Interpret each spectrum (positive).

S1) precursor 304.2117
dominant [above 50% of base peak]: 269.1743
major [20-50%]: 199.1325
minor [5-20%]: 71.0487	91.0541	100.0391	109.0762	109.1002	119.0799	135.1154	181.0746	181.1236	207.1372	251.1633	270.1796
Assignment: Composition C15H30NO5+; not identified further. Estimated probability 0.92. Eluted at 6.3 min.
Fragment ions: 269.1743 = C15H25O4+ loss of H2O + NH3 | 251.1633 = C15H23O3+ loss of 2 H2O + NH3 | 207.1372 = C13H19O2+ loss of C2H11NO3 | 199.1325 = C11H19O3+ loss of C4H11NO2 | 109.1002 = C8H13+ loss of C7H17NO5 | 100.0391 = C4H6NO2+ | 91.0541 = C7H7+ | 71.0487 = C4H7O+

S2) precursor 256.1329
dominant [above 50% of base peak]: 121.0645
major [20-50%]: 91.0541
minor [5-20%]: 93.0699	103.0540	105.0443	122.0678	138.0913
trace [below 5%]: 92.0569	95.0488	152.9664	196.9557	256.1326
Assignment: Composition C16H18NO2+; not identified further. Estimated probability 1.00. Eluted at 6.3 min.
Fragment ions: 256.1326 = C16H18NO2+ precursor | 138.0913 = C8H12NO+ loss of C8H6O | 121.0645 = C8H9O+ loss of C8H9NO | 103.0540 = C8H7+ loss of C8H11NO2 | 93.0699 = C7H9+ loss of C9H9NO2 | 91.0541 = C7H7+ loss of C9H11NO2

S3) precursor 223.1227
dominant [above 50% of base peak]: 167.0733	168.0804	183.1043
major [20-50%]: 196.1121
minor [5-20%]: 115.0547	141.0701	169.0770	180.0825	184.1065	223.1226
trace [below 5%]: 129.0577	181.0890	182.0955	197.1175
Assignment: Composition C15H15N2+; not identified further. Estimated probability 0.99. Eluted at 6.4 min.
Fragment ions: 223.1226 = C15H15N2+ precursor | 196.1121 = C14H14N+ loss of HCN | 183.1043 = C13H13N+• | 182.0955 = C13H12N+ loss of C2H3N | 168.0804 = C12H10N+ loss of C3H5N | 167.0733 = C12H9N+• | 141.0701 = C11H9+ loss of C4H6N2 | 115.0547 = C9H7+ loss of C6H8N2

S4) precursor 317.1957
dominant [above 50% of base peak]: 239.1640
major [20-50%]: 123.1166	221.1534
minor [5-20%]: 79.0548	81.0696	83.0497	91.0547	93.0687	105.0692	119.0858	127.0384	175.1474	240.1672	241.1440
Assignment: Ion C16H29O6+, likely [M+H]+ of C16H28O6; structure open. Estimated probability 0.97. Eluted at 6.4 min.
Fragment ions: 241.1440 = C13H21O4+ loss of C3H8O2 | 239.1640 = C14H23O3+ loss of C2H6O3 | 221.1534 = C14H21O2+ loss of C2H8O4 | 175.1474 = C13H19+ loss of C3H10O6 | 127.0384 = C6H7O3+ loss of C10H22O3 | 123.1166 = C9H15+ loss of C7H14O6 | 119.0858 = C9H11+ loss of C7H18O6 | 105.0692 = C8H9+ | 91.0547 = C7H7+ | 83.0497 = C5H7O+ | 81.0696 = C6H9+ | 79.0548 = C6H7+

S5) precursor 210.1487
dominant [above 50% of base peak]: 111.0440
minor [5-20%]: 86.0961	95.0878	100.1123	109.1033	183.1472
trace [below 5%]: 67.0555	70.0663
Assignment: Ion C12H20NO2+, likely [M+H]+ of C12H19NO2; structure open. Estimated probability 0.94. Eluted at 6.5 min.
Chance of each structure for C12H19NO2 [M+H]+: 0.38 [5-[(cyclohexylamino)methyl]furan-2-yl]methanol, OCc1ccc(CNC2CCCCC2)o1 | 0.62 none of these
Fragment ions: 111.0440 = C6H7O2+ loss of C6H13N | 100.1123 = C6H14N+ loss of C6H6O2 | 86.0961 = C5H12N+ loss of C7H8O2

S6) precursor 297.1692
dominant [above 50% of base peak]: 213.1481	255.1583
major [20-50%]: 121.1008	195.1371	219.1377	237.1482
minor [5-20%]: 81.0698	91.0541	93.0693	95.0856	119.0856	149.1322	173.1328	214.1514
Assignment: Ion C16H25O5+, likely [M+H]+ of C16H24O5; structure open. Estimated probability 0.95. Eluted at 6.5 min.
Fragment ions: 255.1583 = C14H23O4+ loss of C2H2O | 237.1482 = C14H21O3+ loss of C2H4O2 | 219.1377 = C14H19O2+ loss of C2H6O3 | 213.1481 = C12H21O3+ loss of C4H4O2 | 195.1371 = C12H19O2+ loss of C4H6O3 | 173.1328 = C13H17+ loss of C3H8O5 | 149.1322 = C11H17+ loss of C5H8O5 | 121.1008 = C9H13+ loss of C7H12O5 | 119.0856 = C9H11+ loss of C7H14O5 | 95.0856 = C7H11+ | 93.0693 = C7H9+ | 91.0541 = C7H7+ | 81.0698 = C6H9+

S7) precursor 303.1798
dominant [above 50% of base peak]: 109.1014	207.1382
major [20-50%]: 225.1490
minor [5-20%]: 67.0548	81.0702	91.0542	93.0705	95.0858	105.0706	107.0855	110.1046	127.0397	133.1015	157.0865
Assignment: Ion C15H27O6+, likely [M+H]+ of C15H26O6; structure open. Estimated probability 0.95. Eluted at 6.5 min.
Fragment ions: 225.1490 = C13H21O3+ loss of C2H6O3 | 207.1382 = C13H19O2+ loss of C2H8O4 | 157.0865 = C8H13O3+ loss of C7H14O3 | 133.1015 = C10H13+ loss of C5H14O6 | 127.0397 = C6H7O3+ loss of C9H20O3 | 109.1014 = C8H13+ loss of C7H14O6 | 107.0855 = C8H11+ loss of C7H16O6 | 105.0706 = C8H9+ loss of C7H18O6 | 95.0858 = C7H11+ | 93.0705 = C7H9+ | 91.0542 = C7H7+ | 81.0702 = C6H9+ | 67.0548 = C5H7+

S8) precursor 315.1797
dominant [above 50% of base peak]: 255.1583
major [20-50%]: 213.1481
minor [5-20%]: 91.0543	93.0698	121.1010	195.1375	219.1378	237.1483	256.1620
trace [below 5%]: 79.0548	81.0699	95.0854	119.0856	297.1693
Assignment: Ion C16H27O6+, likely [M+H]+ of C16H26O6; structure open. Estimated probability 0.94. Eluted at 6.5 min.
Fragment ions: 297.1693 = C16H25O5+ loss of H2O | 255.1583 = C14H23O4+ loss of C2H4O2 | 237.1483 = C14H21O3+ loss of C2H6O3 | 219.1378 = C14H19O2+ loss of C2H8O4 | 213.1481 = C12H21O3+ loss of C4H6O3 | 195.1375 = C12H19O2+ loss of C4H8O4 | 121.1010 = C9H13+ loss of C7H14O6 | 95.0854 = C7H11+ | 93.0698 = C7H9+ | 91.0543 = C7H7+ | 81.0699 = C6H9+

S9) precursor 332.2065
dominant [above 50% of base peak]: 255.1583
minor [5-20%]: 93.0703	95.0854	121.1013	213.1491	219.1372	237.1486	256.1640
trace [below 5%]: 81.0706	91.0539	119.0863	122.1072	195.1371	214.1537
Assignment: Composition C16H30NO6+; not identified further. Estimated probability 0.99. Eluted at 6.6 min.
Fragment ions: 255.1583 = C14H23O4+ loss of C2H7NO2 | 237.1486 = C14H21O3+ loss of C2H9NO3 | 219.1372 = C14H19O2+ loss of C2H11NO4 | 213.1491 = C12H21O3+ loss of C4H9NO3 | 195.1371 = C12H19O2+ loss of C4H11NO4 | 121.1013 = C9H13+ | 95.0854 = C7H11+ | 93.0703 = C7H9+ | 91.0539 = C7H7+ | 81.0706 = C6H9+

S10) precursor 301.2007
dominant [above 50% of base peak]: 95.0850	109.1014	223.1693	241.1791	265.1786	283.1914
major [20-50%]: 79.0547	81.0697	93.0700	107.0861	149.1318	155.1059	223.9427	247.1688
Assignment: Composition C16H29O5+; not identified further. Estimated probability 0.99. Eluted at 6.7 min.
Fragment ions: 283.1914 = C16H27O4+ loss of H2O | 247.1688 = C16H23O2+ loss of 3 H2O | 241.1791 = C14H25O3+ loss of C2H4O2 | 223.1693 = C14H23O2+ loss of C2H6O3 | 155.1059 = C9H15O2+ loss of C7H14O3 | 149.1318 = C11H17+ loss of C5H12O5 | 109.1014 = C8H13+ loss of C8H16O5 | 107.0861 = C8H11+ loss of C8H18O5 | 95.0850 = C7H11+ | 93.0700 = C7H9+ | 81.0697 = C6H9+ | 79.0547 = C6H7+

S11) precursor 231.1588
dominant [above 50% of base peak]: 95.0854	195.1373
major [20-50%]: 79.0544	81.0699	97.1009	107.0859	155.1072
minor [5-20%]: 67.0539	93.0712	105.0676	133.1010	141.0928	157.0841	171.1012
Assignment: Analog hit: 12-Hydroxy lauric acid | O=C(O)CCCCCCCCCCCO | [M+H-H2O]+ | delta +31.9898 | +O2. Ion formula C12H23O4+. The scaffold is a hypothesis. Eluted at 6.8 min.
Fragment ions: 195.1373 = C12H19O2+ loss of 2 H2O | 171.1012 = C9H15O3+ loss of C3H8O | 155.1072 = C9H15O2+ loss of C3H8O2 | 107.0859 = C8H11+ loss of C4H12O4 | 97.1009 = C7H13+ loss of C5H10O4 | 95.0854 = C7H11+ loss of C5H12O4 | 81.0699 = C6H9+ loss of C6H14O4 | 79.0544 = C6H7+ loss of C6H16O4 | 67.0539 = C5H7+ loss of C7H16O4

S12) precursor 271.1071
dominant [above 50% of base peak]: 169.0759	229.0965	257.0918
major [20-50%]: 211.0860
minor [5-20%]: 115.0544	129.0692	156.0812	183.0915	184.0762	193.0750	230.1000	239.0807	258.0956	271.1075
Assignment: Ion C15H15N2O3+, likely [M+H]+ of C15H14N2O3; structure open. Likely class: Pyridines and derivatives. Estimated probability 1.00. Eluted at 6.9 min.
Fragment ions: 271.1075 = C15H15N2O3+ precursor | 257.0918 = C14H13N2O3+ loss of CH2 | 239.0807 = C14H11N2O2+ loss of CH4O | 229.0965 = C13H13N2O2+ loss of C2H2O | 211.0860 = C13H11N2O+ loss of C2H4O2 | 193.0750 = C13H9N2+ loss of C2H6O3 | 184.0762 = C12H10NO+ loss of C3H5NO2 | 183.0915 = C12H11N2+ loss of C3H4O3 | 169.0759 = C11H9N2+ loss of C4H6O3 | 156.0812 = C11H10N+ loss of C4H5NO3 | 129.0692 = C10H9+ loss of C5H6N2O3 | 115.0544 = C9H7+ loss of C6H8N2O3

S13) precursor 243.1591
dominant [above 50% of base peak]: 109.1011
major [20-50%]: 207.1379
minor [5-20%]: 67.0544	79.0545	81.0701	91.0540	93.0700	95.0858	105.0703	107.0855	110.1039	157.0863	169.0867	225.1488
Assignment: Ion C13H23O4+, likely [M+H]+ of C13H22O4; structure open. Estimated probability 0.89. Eluted at 6.9 min.
Fragment ions: 225.1488 = C13H21O3+ loss of H2O | 207.1379 = C13H19O2+ loss of 2 H2O | 169.0867 = C9H13O3+ loss of C4H10O | 157.0863 = C8H13O3+ loss of C5H10O | 109.1011 = C8H13+ loss of C5H10O4 | 107.0855 = C8H11+ loss of C5H12O4 | 105.0703 = C8H9+ loss of C5H14O4 | 95.0858 = C7H11+ loss of C6H12O4 | 93.0700 = C7H9+ loss of C6H14O4 | 91.0540 = C7H7+ loss of C6H16O4 | 81.0701 = C6H9+ loss of C7H14O4 | 79.0545 = C6H7+ loss of C7H16O4 | 67.0544 = C5H7+ loss of C8H16O4

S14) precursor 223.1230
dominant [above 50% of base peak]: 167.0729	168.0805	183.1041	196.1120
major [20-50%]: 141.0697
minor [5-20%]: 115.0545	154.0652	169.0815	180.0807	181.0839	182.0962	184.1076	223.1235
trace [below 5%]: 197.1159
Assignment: Composition C15H15N2+; not identified further. Estimated probability 0.99. Eluted at 6.9 min.
Fragment ions: 223.1235 = C15H15N2+ precursor | 196.1120 = C14H14N+ loss of HCN | 183.1041 = C13H13N+• | 182.0962 = C13H12N+ loss of C2H3N | 180.0807 = C13H10N+ loss of C2H5N | 168.0805 = C12H10N+ loss of C3H5N | 167.0729 = C12H9N+• | 154.0652 = C11H8N+ loss of C4H7N | 141.0697 = C11H9+ loss of C4H6N2 | 115.0545 = C9H7+ loss of C6H8N2

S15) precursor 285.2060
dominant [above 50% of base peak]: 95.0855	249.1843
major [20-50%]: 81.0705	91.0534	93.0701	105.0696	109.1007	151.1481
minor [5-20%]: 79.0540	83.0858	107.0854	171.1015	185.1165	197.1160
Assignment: Composition C16H29O4+; not identified further. Estimated probability 1.00. Eluted at 7.0 min.
Fragment ions: 249.1843 = C16H25O2+ loss of 2 H2O | 185.1165 = C10H17O3+ loss of C6H12O | 171.1015 = C9H15O3+ loss of C7H14O | 151.1481 = C11H19+ loss of C5H10O4 | 109.1007 = C8H13+ loss of C8H16O4 | 107.0854 = C8H11+ loss of C8H18O4 | 105.0696 = C8H9+ loss of C8H20O4 | 95.0855 = C7H11+ loss of C9H18O4 | 93.0701 = C7H9+ loss of C9H20O4 | 91.0534 = C7H7+ loss of C9H22O4 | 83.0858 = C6H11+ | 81.0705 = C6H9+ | 79.0540 = C6H7+

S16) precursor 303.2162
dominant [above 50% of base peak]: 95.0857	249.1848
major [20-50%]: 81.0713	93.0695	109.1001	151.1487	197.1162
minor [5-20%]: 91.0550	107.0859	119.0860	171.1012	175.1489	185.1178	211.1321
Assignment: Composition C16H31O5+; not identified further. Estimated probability 0.98. Eluted at 7.0 min.
Fragment ions: 249.1848 = C16H25O2+ loss of 3 H2O | 185.1178 = C10H17O3+ loss of C6H14O2 | 175.1489 = C13H19+ loss of C3H12O5 | 171.1012 = C9H15O3+ loss of C7H16O2 | 151.1487 = C11H19+ loss of C5H12O5 | 119.0860 = C9H11+ loss of C7H20O5 | 107.0859 = C8H11+ loss of C8H20O5 | 95.0857 = C7H11+ | 93.0695 = C7H9+ | 91.0550 = C7H7+

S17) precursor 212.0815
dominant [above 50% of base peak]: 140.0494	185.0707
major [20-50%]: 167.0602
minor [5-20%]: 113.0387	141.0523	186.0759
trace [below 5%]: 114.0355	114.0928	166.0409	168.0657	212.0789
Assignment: Ion C12H10N3O+, likely [M+H]+ of C12H9N3O; structure open. Estimated probability 1.00. Eluted at 7.1 min.
Chance of each structure for C12H9N3O [M+H]+: 0.32 9H-Pyrido[3,4-b]indole-1-carboxamide, NC(=O)c1nccc2c1[nH]c1ccccc12 | 0.11 9H-pyrido[3,4-b]indole-3-carboxamide, NC(=O)c1cc2c(cn1)[nH]c1ccccc12 | 0.05 1H-indeno[1,2-b]pyrazine-2-carboxamide, NC(=O)c1cnc2c3ccccc3cc-2[nH]1 | 0.52 none of these
Fragment ions: 185.0707 = C11H9N2O+ loss of HCN | 167.0602 = C11H7N2+ loss of CH3NO | 140.0494 = C10H6N+ loss of C2H4N2O | 113.0387 = C9H5+ loss of C3H5N3O

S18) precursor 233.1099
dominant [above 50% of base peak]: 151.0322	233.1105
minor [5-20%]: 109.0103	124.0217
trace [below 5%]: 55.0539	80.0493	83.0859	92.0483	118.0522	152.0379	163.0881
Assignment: Level 2: N-Cyclohexyl-1,3-benzothiazol-2-amine | C13H16N2S | [M+H]+ | c1ccc2sc(NC3CCCCC3)nc2c1. Eluted at 7.1 min.
Fragment ions: 233.1105 = C13H17N2S+ precursor | 151.0322 = C7H7N2S+ from *Nc1nc2ccccc2s1 | 124.0217 = C6H6NS+ loss of C7H11N | 109.0103 = C6H5S+ loss of C7H12N2 | 83.0859 = C6H11+ from *C1CCCCC1 | 80.0493 = C5H6N+ loss of C8H11NS | 55.0539 = C4H7+ loss of C9H10N2S

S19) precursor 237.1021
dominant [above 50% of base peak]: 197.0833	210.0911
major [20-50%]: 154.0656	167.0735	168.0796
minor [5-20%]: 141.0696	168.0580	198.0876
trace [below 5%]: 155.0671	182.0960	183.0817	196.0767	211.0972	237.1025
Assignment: Ion C15H13N2O+, likely [M+H]+ of C15H12N2O; structure open. Estimated probability 0.97. Eluted at 7.2 min.
Chance of each structure for C15H12N2O [M+H]+: 0.07 2-(3-methoxycarbazol-9-yl)acetonitrile, COc1ccc2c(c1)c1ccccc1n2CC#N | 0.03 COc1ccc2c3ccccc3n(CC#N)c2c1 (in silico) | 0.90 none of these
Fragment ions: 237.1025 = C15H13N2O+ precursor | 210.0911 = C14H12NO+ loss of HCN | 197.0833 = C13H11NO+• | 182.0960 = C13H12N+ loss of C2HNO | 167.0735 = C12H9N+• | 154.0656 = C11H8N+ loss of C4H5NO | 141.0696 = C11H9+ loss of C4H4N2O

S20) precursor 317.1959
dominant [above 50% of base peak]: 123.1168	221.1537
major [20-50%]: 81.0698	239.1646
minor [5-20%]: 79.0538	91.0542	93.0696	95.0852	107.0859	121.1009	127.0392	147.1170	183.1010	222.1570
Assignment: Ion C16H29O6+, likely [M+H]+ of C16H28O6; structure open. Estimated probability 0.99. Eluted at 7.3 min.
Fragment ions: 239.1646 = C14H23O3+ loss of C2H6O3 | 221.1537 = C14H21O2+ loss of C2H8O4 | 183.1010 = C10H15O3+ loss of C6H14O3 | 147.1170 = C11H15+ loss of C5H14O6 | 127.0392 = C6H7O3+ loss of C10H22O3 | 123.1168 = C9H15+ loss of C7H14O6 | 121.1009 = C9H13+ loss of C7H16O6 | 107.0859 = C8H11+ | 95.0852 = C7H11+ | 93.0696 = C7H9+ | 91.0542 = C7H7+ | 81.0698 = C6H9+ | 79.0538 = C6H7+

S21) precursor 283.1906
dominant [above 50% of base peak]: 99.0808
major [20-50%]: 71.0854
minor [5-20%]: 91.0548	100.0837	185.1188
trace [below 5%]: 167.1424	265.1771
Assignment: Best ion formula, uncertain: C16H27O4+. Estimated probability 0.85. Eluted at 7.3 min.
Chance of each structure for C16H26O4 [M+H]+: 0.14 4-hexanoyloxybut-2-ynyl hexanoate, CCCCCC(=O)OCC#CCOC(=O)CCCCC | 0.86 none of these
Fragment ions: 167.1424 = C11H19O+ loss of C5H8O3 | 99.0808 = C6H11O+ loss of C10H16O3 | 91.0548 = C7H7+ loss of C9H20O4 | 71.0854 = C5H11+

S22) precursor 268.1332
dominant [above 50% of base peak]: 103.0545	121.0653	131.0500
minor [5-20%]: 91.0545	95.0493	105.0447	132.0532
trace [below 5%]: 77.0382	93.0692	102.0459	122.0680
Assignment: Composition C17H18NO2+; not identified further. Estimated probability 1.00. Eluted at 7.3 min.
Fragment ions: 131.0500 = C9H7O+ loss of C8H11NO | 121.0653 = C8H9O+ loss of C9H9NO | 103.0545 = C8H7+ loss of C9H11NO2 | 95.0493 = C6H7O+ loss of C11H11NO | 93.0692 = C7H9+ loss of C10H9NO2 | 91.0545 = C7H7+ loss of C10H11NO2

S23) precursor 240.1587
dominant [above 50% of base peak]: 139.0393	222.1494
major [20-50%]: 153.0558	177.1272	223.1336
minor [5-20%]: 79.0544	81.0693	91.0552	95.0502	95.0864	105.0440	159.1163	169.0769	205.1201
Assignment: Composition C13H22NO3+; not identified further. Estimated probability 1.00. Eluted at 7.4 min.
Fragment ions: 223.1336 = C13H19O3+ loss of NH3 | 222.1494 = C13H20NO2+ loss of H2O | 177.1272 = C12H17O+ loss of CH5NO2 | 159.1163 = C12H15+ loss of CH7NO3 | 139.0393 = C7H7O3+ loss of C6H15N | 95.0864 = C7H11+ loss of C6H11NO3 | 81.0693 = C6H9+ loss of C7H13NO3 | 79.0544 = C6H7+ loss of C7H15NO3

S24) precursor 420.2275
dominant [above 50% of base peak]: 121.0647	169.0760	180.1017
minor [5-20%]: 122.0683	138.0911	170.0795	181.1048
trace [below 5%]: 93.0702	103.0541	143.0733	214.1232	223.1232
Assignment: Level 4: C25H29N3O3 | [M+H]+. Eluted at 7.6 min.
Fragment ions: 214.1232 = C14H16NO+ | 180.1017 = C10H14NO2+ | 169.0760 = C11H9N2+ | 138.0911 = C8H12NO+ | 121.0647 = C8H9O+

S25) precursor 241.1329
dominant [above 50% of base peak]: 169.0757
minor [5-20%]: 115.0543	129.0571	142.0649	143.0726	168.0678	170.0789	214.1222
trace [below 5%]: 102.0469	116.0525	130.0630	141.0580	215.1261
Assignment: Ion C15H17N2O+, likely [M+H]+ of C15H16N2O; structure open. Likely class: Indoles and derivatives. Estimated probability 0.97. Eluted at 7.6 min.
Fragment ions: 214.1222 = C14H16NO+ loss of HCN | 169.0757 = C11H9N2+ loss of C4H8O | 142.0649 = C10H8N+ loss of C5H9NO | 129.0571 = C9H7N+• | 115.0543 = C9H7+ loss of C6H10N2O

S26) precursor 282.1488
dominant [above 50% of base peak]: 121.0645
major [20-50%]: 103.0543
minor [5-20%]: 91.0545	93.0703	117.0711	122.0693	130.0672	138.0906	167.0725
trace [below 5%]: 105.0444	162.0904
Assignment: Composition C18H20NO2+; not identified further. Estimated probability 0.99. Eluted at 7.6 min.
Fragment ions: 162.0904 = C10H12NO+ loss of C8H8O | 138.0906 = C8H12NO+ loss of C10H8O | 121.0645 = C8H9O+ loss of C10H11NO | 103.0543 = C8H7+ loss of C10H13NO2 | 93.0703 = C7H9+ loss of C11H11NO2 | 91.0545 = C7H7+ loss of C11H13NO2

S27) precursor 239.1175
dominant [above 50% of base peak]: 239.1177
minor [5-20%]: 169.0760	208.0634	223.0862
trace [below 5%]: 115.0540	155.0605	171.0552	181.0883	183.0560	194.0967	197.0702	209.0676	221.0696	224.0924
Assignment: Ion C15H15N2O+, likely [M+H]+ of C15H14N2O; structure open. Estimated probability 0.91. Eluted at 7.7 min.
Fragment ions: 239.1177 = C15H15N2O+ precursor | 223.0862 = C14H11N2O+ loss of CH4 | 197.0702 = C12H9N2O+ loss of C3H6 | 194.0967 = C14H12N+ loss of CH3NO | 183.0560 = C11H7N2O+ loss of C4H8 | 181.0883 = C13H11N+• | 171.0552 = C10H7N2O+ loss of C5H8 | 169.0760 = C11H9N2+ loss of C4H6O | 155.0605 = C10H7N2+ loss of C5H8O | 115.0540 = C9H7+ loss of C6H8N2O

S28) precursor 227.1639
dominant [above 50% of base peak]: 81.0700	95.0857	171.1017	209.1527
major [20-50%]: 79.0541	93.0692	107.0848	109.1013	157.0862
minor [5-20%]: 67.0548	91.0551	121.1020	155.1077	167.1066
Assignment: Composition C13H23O3+; not identified further. Estimated probability 1.00. Eluted at 7.7 min.
Fragment ions: 209.1527 = C13H21O2+ loss of H2O | 171.1017 = C9H15O3+ loss of C4H8 | 167.1066 = C10H15O2+ loss of C3H8O | 157.0862 = C8H13O3+ loss of C5H10 | 121.1020 = C9H13+ loss of C4H10O3 | 109.1013 = C8H13+ loss of C5H10O3 | 107.0848 = C8H11+ loss of C5H12O3 | 95.0857 = C7H11+ loss of C6H12O3 | 93.0692 = C7H9+ loss of C6H14O3 | 91.0551 = C7H7+ loss of C6H16O3 | 81.0700 = C6H9+ loss of C7H14O3 | 79.0541 = C6H7+ loss of C7H16O3 | 67.0548 = C5H7+ loss of C8H16O3

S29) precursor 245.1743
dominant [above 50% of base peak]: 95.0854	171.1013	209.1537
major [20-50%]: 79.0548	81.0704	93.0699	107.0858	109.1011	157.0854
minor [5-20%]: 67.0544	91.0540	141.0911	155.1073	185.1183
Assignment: Composition C13H25O4+; not identified further. Estimated probability 1.00. Eluted at 7.7 min.
Fragment ions: 209.1537 = C13H21O2+ loss of 2 H2O | 171.1013 = C9H15O3+ loss of C4H10O | 157.0854 = C8H13O3+ loss of C5H12O | 155.1073 = C9H15O2+ loss of C4H10O2 | 141.0911 = C8H13O2+ loss of C5H12O2 | 109.1011 = C8H13+ loss of C5H12O4 | 107.0858 = C8H11+ loss of C5H14O4 | 95.0854 = C7H11+ loss of C6H14O4 | 93.0699 = C7H9+ loss of C6H16O4 | 91.0540 = C7H7+ loss of C6H18O4 | 81.0704 = C6H9+ loss of C7H16O4 | 79.0548 = C6H7+ loss of C7H18O4 | 67.0544 = C5H7+ loss of C8H18O4

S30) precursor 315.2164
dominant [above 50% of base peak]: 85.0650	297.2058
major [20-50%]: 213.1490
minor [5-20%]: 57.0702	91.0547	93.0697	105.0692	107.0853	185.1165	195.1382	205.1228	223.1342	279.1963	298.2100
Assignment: Ion C17H31O5+, likely [M+H]+ of C17H30O5; structure open. Estimated probability 0.88. Eluted at 7.8 min.
Fragment ions: 297.2058 = C17H29O4+ loss of H2O | 279.1963 = C17H27O3+ loss of 2 H2O | 213.1490 = C12H21O3+ loss of C5H10O2 | 195.1382 = C12H19O2+ loss of C5H12O3 | 185.1165 = C10H17O3+ loss of C7H14O2 | 107.0853 = C8H11+ | 105.0692 = C8H9+ | 93.0697 = C7H9+ | 91.0547 = C7H7+ | 85.0650 = C5H9O+ | 57.0702 = C4H9+

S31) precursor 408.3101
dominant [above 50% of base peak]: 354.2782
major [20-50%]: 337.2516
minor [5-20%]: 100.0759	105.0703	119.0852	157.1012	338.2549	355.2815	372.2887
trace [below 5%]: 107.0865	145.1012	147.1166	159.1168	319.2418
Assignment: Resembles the [M+H]+ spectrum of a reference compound (CC(CCC(=O)OCCN)C1CCC2C3C(O)CC4CC(O)CCC4(C)C3CC(O)C12C, m/z 452.3370); the precursor differs by -C2H4O. So [M+H]+ of C24H41NO4. The formula is firmer than the structure. Eluted at 7.8 min.
Fragment ions: 372.2887 = C24H38NO2+ loss of 2 H2O | 354.2782 = C24H36NO+ loss of 3 H2O | 337.2516 = C24H33O+ loss of H9NO3 | 319.2418 = C24H31+ loss of H11NO4 | 159.1168 = C12H15+ | 157.1012 = C12H13+ | 147.1166 = C11H15+ | 119.0852 = C9H11+ | 107.0865 = C8H11+ | 105.0703 = C8H9+ | 100.0759 = C5H10NO+

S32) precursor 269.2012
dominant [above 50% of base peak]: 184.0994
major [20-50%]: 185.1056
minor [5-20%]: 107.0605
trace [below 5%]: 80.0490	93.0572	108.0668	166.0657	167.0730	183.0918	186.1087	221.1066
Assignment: [M+H]+ of C18H24N2: 6PPD, CC(C)CC(C)Nc1ccc(Nc2ccccc2)cc1. Estimated probability 0.95. Eluted at 7.8 min.
Chance of each structure for C18H24N2 [M+H]+: 0.95 6PPD, CC(C)CC(C)Nc1ccc(Nc2ccccc2)cc1 | 0.05 none of these
Fragment ions: 184.0994 = C12H12N2+• | 183.0918 = C12H11N2+ loss of C6H14 | 107.0605 = C6H7N2+ loss of C12H18

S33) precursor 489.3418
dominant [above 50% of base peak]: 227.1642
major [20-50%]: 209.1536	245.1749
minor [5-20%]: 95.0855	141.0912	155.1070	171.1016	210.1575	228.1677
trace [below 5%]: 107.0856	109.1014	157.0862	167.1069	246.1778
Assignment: Composition C26H49O8+; not identified further. Estimated probability 0.98. Eluted at 7.8 min.
Fragment ions: 245.1749 = C13H25O4+ | 227.1642 = C13H23O3+ | 209.1536 = C13H21O2+ | 171.1016 = C9H15O3+ | 157.0862 = C8H13O3+ | 155.1070 = C9H15O2+ | 141.0912 = C8H13O2+ | 109.1014 = C8H13+ | 95.0855 = C7H11+

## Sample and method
Sample origin: Streptomyces coelicolor
Acquired on: ESI-qQTOF Impact II
Preparation in this study: Ethyl acetate extraction of 100 ml cultures, resuspended in DMSO; UPLC BEH C18 with water/acetonitrile gradient, Bruker Impact II qTOF, positive mode, data-dependent MS/MS.
Method: positive mode LC-MS/MS
Genotype: host without cluster
Extract: ethyl acetate crude extract
Medium: A1 medium
Strain: M1146
Title: Streptomyces sp. BRA-346 HeterologousExpression
MassIVE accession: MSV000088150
